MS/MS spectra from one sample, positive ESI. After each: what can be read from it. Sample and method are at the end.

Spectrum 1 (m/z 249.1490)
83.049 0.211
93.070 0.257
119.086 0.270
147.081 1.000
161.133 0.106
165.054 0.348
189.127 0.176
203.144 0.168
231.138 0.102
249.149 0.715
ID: Fragment formulas: 165.054 C9H9O3+, 147.081 C10H11O+. Composition C15H21O3+; not identified further. (p = 1.00). RT 182 s.

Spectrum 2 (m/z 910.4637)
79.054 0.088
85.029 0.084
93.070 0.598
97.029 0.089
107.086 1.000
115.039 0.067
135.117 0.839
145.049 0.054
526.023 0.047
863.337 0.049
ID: [2M+NH4]+ of C21H34O10: CC1(C)C2CC=C(COC3OC(COC4OCC(O)(CO)C4O)C(O)C(O)C3O)C1C2, or an isomer much like it. Likely class: Prenol lipids. Another ion of the same compound would help confirm this. (p = 0.90). RT 185 s.

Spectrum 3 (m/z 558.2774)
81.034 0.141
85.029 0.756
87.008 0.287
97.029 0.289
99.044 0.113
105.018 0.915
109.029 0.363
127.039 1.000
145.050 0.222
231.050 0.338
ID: C23H44NO14+; most likely C23H40O14 as [M+NH4]+. No structure assigned. (p = 0.98). RT 191 s.

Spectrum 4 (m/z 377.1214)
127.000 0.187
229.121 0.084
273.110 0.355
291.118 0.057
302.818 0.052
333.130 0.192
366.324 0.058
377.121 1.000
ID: Peaks explained: 333.130 C16H22NaO6+, 273.110 C14H18NaO4+. C17H22NaO8+; most likely C17H22O8 as [M+Na]+. No structure assigned. Likely class: Carboxylic acids and derivatives. (p = 0.98). RT 202 s.

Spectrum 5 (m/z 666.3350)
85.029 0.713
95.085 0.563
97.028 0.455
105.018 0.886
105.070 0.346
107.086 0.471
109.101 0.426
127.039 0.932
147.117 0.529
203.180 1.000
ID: C30H52NO15+; most likely C30H48O15 as [M+NH4]+. No structure assigned. (p = 0.99). RT 202 s.

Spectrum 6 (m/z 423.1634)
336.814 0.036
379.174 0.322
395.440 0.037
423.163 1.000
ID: C19H28NaO9+; most likely C19H28O9 as [M+Na]+. No structure assigned. Likely class: Prenol lipids. Another ion of the same compound would help confirm this. (p = 0.93). RT 209 s.

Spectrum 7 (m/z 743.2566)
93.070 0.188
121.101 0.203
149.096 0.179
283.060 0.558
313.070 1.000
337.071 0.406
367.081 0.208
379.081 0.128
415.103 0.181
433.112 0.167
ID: C37H43O16+; most likely C37H42O16 as [M+H]+. No structure assigned. (p = 0.94). RT 210 s.

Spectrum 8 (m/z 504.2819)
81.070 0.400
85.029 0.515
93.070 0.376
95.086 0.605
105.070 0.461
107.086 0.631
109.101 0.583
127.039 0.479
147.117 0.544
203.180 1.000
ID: C24H42NO10+; most likely C24H38O10 as [M+NH4]+. No structure assigned. (p = 0.96). RT 219 s.

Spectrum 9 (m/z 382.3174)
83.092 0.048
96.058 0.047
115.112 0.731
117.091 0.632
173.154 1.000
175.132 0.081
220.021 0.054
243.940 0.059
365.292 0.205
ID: Fragments: 365.292 C19H41O6+, 175.132 C9H19O3+, 173.154 C10H21O2+, 117.091 C6H13O2+, 115.112 C7H15O+. C19H44NO6+; most likely C19H40O6 as [M+NH4]+. No structure assigned. Likely class: Organooxygen compounds. (p = 0.99). RT 285 s.
Structure candidates for C19H40O6 [M+NH4]+, most likely first: 5,8,11,14-tetramethyl-4,7,10,13,16-pentaoxaicosan-2-ol, CCCCOCC(C)OCC(C)OCC(C)OCC(C)OCC(C)O: 47% | CCCCOC(C)COC(C)COC(C)COC(C)COC(C)CO: 11% | CC(C)COC(C)COC(C)COC(C)COC(C)COC(C)CO: 9% | none of these: 33%

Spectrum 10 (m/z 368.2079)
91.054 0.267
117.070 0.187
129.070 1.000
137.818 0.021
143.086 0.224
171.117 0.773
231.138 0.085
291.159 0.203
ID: Fragments: 291.159 C17H23O4+, 171.117 C13H15+, 143.086 C11H11+, 129.070 C10H9+, 117.070 C9H9+, 91.054 C7H7+. C19H30NO6+; most likely C19H26O6 as [M+NH4]+. No structure assigned. (p = 0.96). RT 296 s.

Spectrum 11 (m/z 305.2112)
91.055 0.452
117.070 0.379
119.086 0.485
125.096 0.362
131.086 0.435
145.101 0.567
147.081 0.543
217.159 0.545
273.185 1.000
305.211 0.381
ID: Assigned ions: 147.081 C10H11O+, 145.101 C11H13+. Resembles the [M+H-H2O]+ spectrum of FA 18:3;O2 (m/z 293.2111); the precursor differs by +C. (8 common, 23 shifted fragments) Ion formula C19H29O3+. The link is tentative. RT 297 s.

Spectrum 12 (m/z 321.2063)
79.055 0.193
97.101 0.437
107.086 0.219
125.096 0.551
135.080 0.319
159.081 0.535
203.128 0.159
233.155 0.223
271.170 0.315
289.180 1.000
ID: C19H29O4+; most likely C19H28O4 as [M+H]+. No structure assigned. (p = 0.95). RT 305 s.

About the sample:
Species: Cucumis melo
Acquired on: q-exactive
Sample metadata: material: stem; time: 45 days plant; treatment: seed bacterization with Bacillus subtilis 3610
Project: Bacterized plants 2 - control and 3610
